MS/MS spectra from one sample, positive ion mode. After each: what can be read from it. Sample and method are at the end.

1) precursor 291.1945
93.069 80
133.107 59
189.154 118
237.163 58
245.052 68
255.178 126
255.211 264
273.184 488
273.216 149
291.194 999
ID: The ion is C18H27O3+. Confidence 0.95. Eluted at 19.6 min.
Possible structures for C18H26O3 [M+H]+ (probability): CC12CCC3C4CCC(=O)C=C4C(O)CC3C1CCC2O, p=0.04; CC12CCC3C(CCC4=CC(=O)CCC43O)C1CC(O)C2, p=0.04; CC12CC(O)C3C4CCC(=O)C=C4CCC3C1CCC2O, p=0.03; something else, p=0.89
Peaks: m/z 93.069 C7H9+ (loss of C11H18O3); m/z 237.163 C18H21+ (loss of 3 H2O); m/z 255.178 C18H23O+ (loss of 2 H2O); m/z 273.184 C18H25O2+ (loss of H2O); m/z 291.194 precursor

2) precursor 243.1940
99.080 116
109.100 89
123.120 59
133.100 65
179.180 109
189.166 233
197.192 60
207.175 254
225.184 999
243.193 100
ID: Likely formula C14H26O3 ([M+H]+, ion C14H27O3+). Likely class: Fatty Acyls. Confidence 0.91. Eluted at 19.7 min.
Peaks: m/z 99.080 C6H11O+ (loss of C8H16O2); m/z 109.100 C8H13+ (loss of C6H14O3); m/z 133.100 C10H13+ (loss of C4H14O3); m/z 179.180 C13H23+ (loss of CH2O2 + H2O); m/z 189.166 C14H21+ (loss of 3 H2O); m/z 197.192 C13H25O+ (loss of CH2O2); m/z 207.175 C14H23O+ (loss of 2 H2O); m/z 225.184 C14H25O2+ (loss of H2O)

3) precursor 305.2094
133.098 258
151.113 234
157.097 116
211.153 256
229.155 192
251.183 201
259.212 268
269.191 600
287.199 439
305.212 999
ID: The ion is C19H29O3+. Confidence 0.98. Eluted at 19.8 min.
Possible structures for C19H28O3 [M+H]+ (probability): 11-Ketoandrosterone, CC12CC(=O)C3C(CCC4CC(O)CCC43C)C1CCC2=O, p=0.10; 7a hydroxy dhea, CC12CCC3C(C(O)C=C4CC(O)CCC43C)C1CCC2=O, p=0.06; something else, p=0.84
Peaks: m/z 151.113 C10H15O+ (loss of C9H14O2); m/z 251.183 C19H23+ (loss of 3 H2O); m/z 269.191 C19H25O+ (loss of 2 H2O); m/z 287.199 C19H27O2+ (loss of H2O); m/z 305.212 precursor

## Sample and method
MS platform: TripleTOF 5600
Study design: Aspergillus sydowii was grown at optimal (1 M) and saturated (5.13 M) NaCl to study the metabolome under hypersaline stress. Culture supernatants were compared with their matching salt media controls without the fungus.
Sample metadata: treatment: 1 M NaCl (optimal); material: culture medium; run type: medium control; method: TripleTOF 5600+ positive, Phenyl-Hexyl nanoLC
Dataset: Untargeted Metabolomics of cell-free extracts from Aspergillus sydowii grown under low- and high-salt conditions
